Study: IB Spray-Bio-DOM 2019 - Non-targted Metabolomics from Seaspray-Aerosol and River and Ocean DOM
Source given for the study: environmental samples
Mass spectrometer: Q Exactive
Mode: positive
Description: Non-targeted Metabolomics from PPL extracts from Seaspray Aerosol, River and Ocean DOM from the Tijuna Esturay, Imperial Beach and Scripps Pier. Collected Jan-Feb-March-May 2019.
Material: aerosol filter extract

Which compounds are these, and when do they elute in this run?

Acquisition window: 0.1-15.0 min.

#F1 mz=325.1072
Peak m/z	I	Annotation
81.070	4
93.070	3
95.086	4
107.086	4	C8H11+
109.101	3
137.096	3
151.039	100	C8H7O3+ (loss of C11H10O2)
191.070	3
201.054	30	C12H9O3+ (loss of C7H8O2)
215.997	2
289.178	3
307.094	2
307.188	3
325.104	16	C19H17O5+ precursor
ID: Composition C19H17O5+; not identified further. Estimated probability 1.00. Retention 7.8 min.

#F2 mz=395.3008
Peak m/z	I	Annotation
81.070	5	C6H9+
87.081	100	C5H11O+
93.070	4
95.049	5	C6H7O+
95.086	5	C7H11+
101.060	4
101.096	7	C6H13O+
103.075	6	C5H11O2+
107.086	5	C8H11+
109.065	4
115.076	4	C6H11O2+
117.091	28	C6H13O2+
145.122	36	C8H17O2+
175.134	4
ID: C20H43O7+; most likely C20H42O7 as [M+H]+. No structure assigned. Class: Organooxygen compounds. Estimated probability 0.93. Retention 8.5 min.
Possible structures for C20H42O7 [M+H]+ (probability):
CCOCC(C)OCC(C)OCC(C)OCC(C)OCC(C)OCC(C)O (12%)
CCOC(C)COC(C)COC(C)COC(C)COC(C)COC(C)CO (9%)
not listed (79%)

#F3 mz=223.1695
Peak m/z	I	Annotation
81.070	56	C6H9+ (loss of C8H14O2)
83.049	63	C5H7O+ (loss of C9H16O)
93.070	44	C7H9+ (loss of C7H14O2)
95.086	68	C7H11+ (loss of C7H12O2)
107.086	62	C8H11+ (loss of C6H12O2)
109.101	38	C8H13+ (loss of C6H10O2)
121.101	75	C9H13+ (loss of C5H10O2)
123.117	37	C9H15+ (loss of C5H8O2)
135.117	54	C10H15+ (loss of C4H8O2)
145.101	35	C11H13+ (loss of C3H10O2)
177.164	53	C13H21+ (loss of CH2O2)
187.148	57	C14H19+ (loss of 2 H2O)
205.159	96	C14H21O+ (loss of H2O)
223.168	100	C14H23O2+ precursor
ID: Level 3: related to the [M+H-H2O]+ ion of 5-hydroxyculmorin, CC1(C)C(O)CCC2(C)C3C(O)CC2(C)C(O)C31, with -CH2 (-14.0157 Da). Ion formula C14H23O2+. The link is tentative. Retention 8.7 min.

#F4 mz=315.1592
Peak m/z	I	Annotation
81.070	2
95.086	1
145.065	2
157.065	2
171.080	2
187.075	100	C12H11O2+ (loss of C7H12O2)
199.075	10	C13H11O2+ (loss of C6H12O2)
209.132	1
213.091	8	C14H13O2+ (loss of C5H10O2)
225.128	2
227.143	5	C16H19O+ (loss of C3H4O3)
251.143	2
269.154	11	C18H21O2+ (loss of CH2O2)
315.159	31	C19H23O4+ precursor
ID: Composition C19H23O4+; not identified further. Class: Prenol lipids. Estimated probability 1.00. Retention 8.4 min.

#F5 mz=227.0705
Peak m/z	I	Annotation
81.070	2
95.086	2
107.086	2
109.101	1
121.101	1
133.028	24	C8H5O2+ (loss of C6H6O)
152.062	2
153.070	5	C12H9+ (loss of C2H2O3)
181.065	40	C13H9O+ (loss of CH2O2)
199.075	2
199.112	1
209.060	100	C14H9O2+ (loss of H2O)
209.153	2
227.070	11	C14H11O3+ precursor
ID: C14H11O3+; most likely C14H10O3 as [M+H]+. No structure assigned. Estimated probability 0.96. Retention 7.7 min.

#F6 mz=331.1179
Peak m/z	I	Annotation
81.070	2
93.070	1
95.086	2
107.086	2
109.101	1
121.101	2
137.060	2
151.039	23	C8H7O3+ (loss of C10H12O3)
165.055	100	C9H9O3+ (loss of C9H10O3)
271.097	1
285.185	1
289.107	57	C16H17O5+ (loss of C2H2O)
313.144	1
313.180	1
ID: C18H19O6+; most likely C18H18O6 as [M+H]+. No structure assigned. Estimated probability 0.96. Retention 8.3 min.

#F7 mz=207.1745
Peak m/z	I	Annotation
81.070	14	C6H9+ (loss of C8H14O)
95.086	18	C7H11+ (loss of C7H12O)
105.070	18	C8H9+ (loss of C6H14O)
107.086	15	C8H11+ (loss of C6H12O)
119.086	17	C9H11+ (loss of C5H12O)
125.096	11	C8H13O+ (loss of C6H10)
133.101	22	C10H13+ (loss of C4H10O)
147.117	24	C11H15+ (loss of C3H8O)
149.133	10	C11H17+ (loss of C3H6O)
161.096	9
161.133	30	C12H17+ (loss of C2H6O)
189.091	16
189.164	100	C14H21+ (loss of H2O)
207.174	43	C14H23O+ precursor
ID: Composition C14H23O+; not identified further. Estimated probability 1.00. Retention 7.7 min.

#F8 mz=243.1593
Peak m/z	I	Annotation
81.070	23	C6H9+ (loss of C7H14O4)
95.086	32	C7H11+ (loss of C6H12O4)
105.070	15	C8H9+ (loss of C5H14O4)
119.086	21	C9H11+ (loss of C4H12O4)
123.080	15	C8H11O+ (loss of C5H12O3)
133.101	18	C10H13+ (loss of C3H10O4)
137.133	15	C10H17+ (loss of C3H6O4)
147.117	11	C11H15+ (loss of C2H8O4)
161.133	84	C12H17+ (loss of CH6O4)
171.117	19	C13H15+ (loss of H8O4)
179.143	48	C12H19O+ (loss of CH2O2 + H2O)
189.127	27	C13H17O+ (loss of 3 H2O)
207.138	14	C13H19O2+ (loss of 2 H2O)
243.157	100	C13H23O4+ precursor
ID: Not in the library, but it fragments like Dodecanedioic acid (O=C(O)CCCCCCCCCCC(=O)O) offset by +12.0000 = +C. Ion C13H23O4+, neutral C13H22O4. The scaffold is a hypothesis. Retention 7.8 min.

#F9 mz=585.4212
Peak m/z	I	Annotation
81.070	4
87.044	11
87.081	4
97.065	7
99.081	8	C6H11O+
101.060	23	C5H9O2+
101.096	7	C6H13O+
103.075	100	C5H11O2+
115.076	29	C6H11O2+
117.091	99	C6H13O2+
161.117	37	C8H17O3+
175.133	20	C9H19O3+
219.160	12	C11H23O4+
233.175	4	C12H25O4+
ID: Level 3: related to the [M+H]+ ion of PPG (9), CC(O)COC(C)COC(C)COC(C)COC(C)COC(C)COC(C)COC(C)COC(C)CO, with +C2H4O (+44.0262 Da). So [M+H]+ of C29H60O11. The scaffold is a hypothesis. Retention 8.3 min.

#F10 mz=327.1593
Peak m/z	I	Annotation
103.054	8	C8H7+
105.070	6	C8H9+
107.049	7	C7H7O+
121.065	8	C8H9O+
131.049	19	C9H7O+ (loss of C11H16O3)
133.065	45	C9H9O+ (loss of C11H14O3)
135.080	18	C9H11O+ (loss of C11H12O3)
137.060	100	C8H9O2+ (loss of C12H14O2)
145.065	6	C10H9O+ (loss of C10H14O3)
151.075	13	C9H11O2+ (loss of C11H12O2)
163.075	94	C10H11O2+ (loss of C10H12O2)
263.107	5	C18H15O2+ (loss of C2H8O2)
295.133	11	C19H19O3+ (loss of CH4O)
327.160	9	C20H23O4+ precursor
ID: Composition C20H23O4+; not identified further. Estimated probability 1.00. Retention 7.7 min.
Possible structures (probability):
Secoisolariciresinol, COc1cc(CC(CO)C(CO)Cc2ccc(O)c(OC)c2)ccc1O as [M+H-2H2O]+ (30%)
COc1ccc2c(c1)CC(C1COc3ccc(OC)cc3C1)CO2 as [M+H]+ (3%)
not listed (67%)

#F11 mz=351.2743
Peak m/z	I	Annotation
81.070	10	C6H9+
93.070	8	C7H9+
95.086	10	C7H11+
99.081	9	C6H11O+
101.096	12	C6H13O+
107.086	10	C8H11+
109.101	8	C8H13+
115.075	8	C6H11O2+
117.091	100	C6H13O2+
133.101	8	C10H13+
175.133	18	C9H19O3+ (loss of C9H20O3)
267.132	9
287.199	9
333.206	10
ID: Composition C18H39O6+; not identified further. This ion alone may not settle the call. Estimated probability 0.93. Retention 8.6 min.

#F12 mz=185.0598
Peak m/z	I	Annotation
93.070	2
95.086	1
97.065	1
107.086	3
121.101	3
125.096	1
128.062	3
129.070	46	C10H9+ (loss of C2O2)
139.112	1
141.070	26	C11H9+ (loss of CO2)
157.065	12	C11H9O+ (loss of CO)
157.101	2
167.107	2
185.060	100	C12H9O2+ precursor
ID: Composition C12H9O2+; not identified further. Estimated probability 1.00. Retention 8.8 min.

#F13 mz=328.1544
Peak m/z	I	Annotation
81.070	3
95.086	6	C7H11+
99.044	3
107.049	9	C7H7O+
123.081	5	C8H11O+
135.081	100	C9H11O+ (loss of C10H11NO3)
140.107	9	C8H14NO+ (loss of C11H8O3)
141.091	6	C8H13O2+ (loss of C11H9NO2)
147.081	3
158.118	18	C8H16NO2+ (loss of C11H6O2)
161.096	4
173.096	10	C12H13O+ (loss of C7H9NO3)
176.128	10
234.113	28	C13H16NO3+ (loss of C6H6O)
ID: C19H22NO4+; most likely C19H21NO4 as [M+H]+. No structure assigned. Estimated probability 0.84. Retention 8.2 min.

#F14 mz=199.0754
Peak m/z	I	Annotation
93.070	3
95.049	5	C6H7O+ (loss of C7H4O)
105.034	84	C7H5O+ (loss of C6H6O)
107.085	3
111.044	2
121.028	100	C7H5O2+ (loss of C6H6)
121.101	4
135.117	2
143.086	5	C11H11+ (loss of C2O2)
143.118	5
153.070	2
157.101	3
171.080	4	C12H11O+ (loss of CO)
199.075	91	C13H11O2+ precursor
ID: Composition C13H11O2+; not identified further. Estimated probability 1.00. Retention 7.7 min.

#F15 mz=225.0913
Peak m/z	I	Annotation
81.070	5
95.086	7
119.086	5
121.101	5
133.028	40	C8H5O2+ (loss of C7H8)
147.044	12	C9H7O2+ (loss of C6H6)
147.117	7
161.133	5
197.096	6	C14H13O+ (loss of CO)
207.081	30	C15H11O+ (loss of H2O)
207.138	8
208.088	5	C15H12O+•
210.068	26	C14H10O2+•
225.091	100	C15H13O2+ precursor
ID: Composition C15H13O2+; not identified further. Estimated probability 1.00. Retention 8.1 min.

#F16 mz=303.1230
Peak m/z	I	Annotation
91.054	14	C7H7+
95.049	6	C6H7O+
95.086	5	C7H11+
111.044	4
119.049	19	C8H7O+ (loss of C9H12O4)
137.060	10	C8H9O2+ (loss of C9H10O3)
151.076	100	C9H11O2+ (loss of C8H8O3)
179.070	28	C10H11O3+ (loss of C7H8O2)
215.070	6	C13H11O3+ (loss of C4H8O2)
243.065	5	C14H11O4+ (loss of C3H8O)
243.102	4	C15H15O3+ (loss of C2H4O2)
285.113	5	C17H17O4+ (loss of H2O)
285.149	5
303.122	15	C17H19O5+ precursor
ID: C17H19O5+; most likely C17H18O5 as [M+H]+. No structure assigned. Estimated probability 0.94. Retention 7.8 min.
Possible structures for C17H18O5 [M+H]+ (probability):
1,2-bis(4-hydroxy-3-methoxyphenyl)propan-1-one, COc1cc(C(=O)C(C)c2ccc(O)c(OC)c2)ccc1O (11%)
not listed (89%)

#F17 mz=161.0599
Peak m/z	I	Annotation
79.054	5	C6H7+ (loss of C4H2O2)
91.054	1
95.049	1	C6H7O+ (loss of C4H2O)
103.054	3	C8H7+ (loss of C2H2O2)
105.070	19	C8H9+ (loss of C2O2)
117.070	1	C9H9+ (loss of CO2)
119.086	3
133.065	12	C9H9O+ (loss of CO)
133.101	2
143.086	1
161.060	100	C10H9O2+ precursor
ID: Composition C10H9O2+; not identified further. Estimated probability 1.00. Retention 8.1 min.

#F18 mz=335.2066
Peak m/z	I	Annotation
83.086	4
89.060	7	C4H9O2+
95.086	3
99.044	45	C5H7O2+
101.060	49	C5H9O2+
101.096	9	C6H13O+
107.086	2
109.101	2
121.101	2
129.055	42	C6H9O3+
173.081	100	C8H13O4+ (loss of C8H18O3)
173.131	2
189.149	4	C10H21O3+ (loss of C6H10O4)
317.212	2
ID: C16H31O7+; most likely C16H30O7 as [M+H]+. No structure assigned. Estimated probability 0.98. Retention 8.7 min.
Possible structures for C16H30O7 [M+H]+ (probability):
CCCCOCCOCCOCCOC(=O)CCCC(=O)OC (in silico) (15%)
not listed (85%)

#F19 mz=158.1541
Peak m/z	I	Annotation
81.070	1
86.060	1
88.076	24	C4H10NO+ (loss of C5H10)
95.086	1
100.076	1	C5H10NO+ (loss of C4H10)
102.091	12	C5H12NO+ (loss of C4H8)
116.107	2	C6H14NO+ (loss of C3H6)
158.154	100	C9H20NO+ precursor
ID: C9H20NO+; most likely C9H19NO as [M+H]+. No structure assigned. Estimated probability 1.00. Retention 8.0 min.
Possible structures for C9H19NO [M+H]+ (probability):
Nonanamide, CCCCCCCCC(N)=O (30%)
not listed (70%)

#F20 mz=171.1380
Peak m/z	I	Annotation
79.055	9	C6H7+ (loss of C4H12O2)
83.049	8	C5H7O+ (loss of C5H12O)
83.086	14	C6H11+ (loss of C4H8O2)
93.070	17	C7H9+ (loss of C3H10O2)
95.086	9	C7H11+ (loss of C3H8O2)
97.065	14	C6H9O+ (loss of C4H10O)
107.086	20	C8H11+ (loss of C2H8O2)
109.101	8	C8H13+ (loss of C2H6O2)
111.044	14
111.081	19	C7H11O+ (loss of C3H8O)
125.096	17	C8H13O+ (loss of C2H6O)
143.086	19
153.091	17
171.138	100	C10H19O2+ precursor
ID: Composition C10H19O2+; not identified further. Estimated probability 1.00. Retention 8.7 min.

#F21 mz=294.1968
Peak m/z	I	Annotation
81.070	1
83.086	1	C6H11+
94.065	6	C6H8N+
95.086	1
100.112	4	C6H14N+ (loss of C13H10N2)
107.086	1
119.060	16	C7H7N2+ (loss of C12H17N)
195.092	8	C13H11N2+ (loss of C6H13N)
201.139	1	C13H17N2+ (loss of C6H7N)
212.118	22	C13H14N3+ (loss of C6H10)
276.169	1
276.200	1
276.233	1
294.197	100	C19H24N3+ precursor
ID: C19H24N3+; most likely C19H23N3 as [M+H]+. No structure assigned. Class: Benzene and substituted derivatives. Estimated probability 0.97. Retention 7.8 min.
Possible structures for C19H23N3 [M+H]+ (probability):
2-cyclohexyl-1,3-diphenylguanidine, c1ccc(NC(=NC2CCCCC2)Nc2ccccc2)cc1 (30%)
not listed (70%)

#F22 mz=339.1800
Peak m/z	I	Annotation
79.054	15	C6H7+
81.070	5	C6H9+
95.086	6	C7H11+
98.984	10
107.086	7	C8H11+
109.101	6	C8H13+
149.023	63	C8H5O3+ (loss of C10H22O3)
151.039	31	C8H7O3+ (loss of C10H20O3)
167.034	100	C8H7O4+ (loss of C10H20O2)
235.096	8	C13H15O4+ (loss of C5H12O2)
253.107	63	C13H17O5+ (loss of C5H10O)
279.102	8
307.095	6
339.178	27	C18H27O6+ precursor
ID: C18H27O6+; most likely C18H26O6 as [M+H]+. No structure assigned. Class: Benzene and substituted derivatives. Estimated probability 0.96. Retention 8.6 min.
Possible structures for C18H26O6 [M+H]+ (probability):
bis(3-hydroxy-2,2-dimethylpropyl) benzene-1,4-dicarboxylate, CC(C)(CO)COC(=O)c1ccc(C(=O)OCC(C)(C)CO)cc1 (18%)
bis(5-hydroxypentyl) benzene-1,4-dicarboxylate, O=C(OCCCCCO)c1ccc(C(=O)OCCCCCO)cc1 (11%)
not listed (71%)

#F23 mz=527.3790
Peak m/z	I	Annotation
81.070	4
85.065	4
87.044	7
87.081	4
97.065	6
99.080	7	C6H11O+
101.060	17	C5H9O2+
101.096	5	C6H13O+
103.075	100	C5H11O2+
115.075	21	C6H11O2+
117.091	73	C6H13O2+
161.117	33	C8H17O3+
175.133	18	C9H19O3+
219.159	12	C11H23O4+
ID: Level 3: related to the [M+H]+ ion of PPG (8), CC(O)COC(C)COC(C)COC(C)COC(C)COC(C)COC(C)COC(C)CO, with +C2H4O (+44.0262 Da). That gives C26H54O10 ([M+H]+). Treat the relationship as a lead only. Retention 7.7 min.

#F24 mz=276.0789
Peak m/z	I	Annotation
91.054	2
93.070	4
95.049	1
103.054	2
121.065	68	C8H9O+ (loss of C7H6ClNO)
138.995	100	C7H4ClO+ (loss of C8H11NO)
149.060	2
206.097	3
215.071	2
258.062	1
258.118	1
258.150	2
258.222	3
276.077	13	C15H15ClNO2+ precursor
ID: Composition C15H15ClNO2+; not identified further. Class: Benzene and substituted derivatives. Estimated probability 1.00. Retention 7.7 min.

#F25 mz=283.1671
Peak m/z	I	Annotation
81.070	3
95.086	4
98.984	73	H4O4P+ (loss of C12H24O)
99.044	6	C5H7O2+ (loss of C7H21O3P)
107.086	3
109.101	3
153.031	100	C4H10O4P+ (loss of C8H18O)
155.047	3
171.042	12	C4H12O5P+ (loss of C8H16)
209.094	7	C8H18O4P+ (loss of C4H10O)
227.105	4	C8H20O5P+ (loss of C4H8)
247.170	4
265.086	3
265.180	4
ID: C12H28O5P+; most likely C12H27O5P as [M+H]+. No structure assigned. Class: Organic phosphoric acids and derivatives. Estimated probability 0.93. Retention 8.3 min.
Possible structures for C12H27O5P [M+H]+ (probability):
dibutyl 3-hydroxybutyl phosphate, CCCCOP(=O)(OCCCC)OCCC(C)O (7%)
CCCCOP(=O)(OCCCC)OCC(O)CC (in silico) (4%)
not listed (89%)
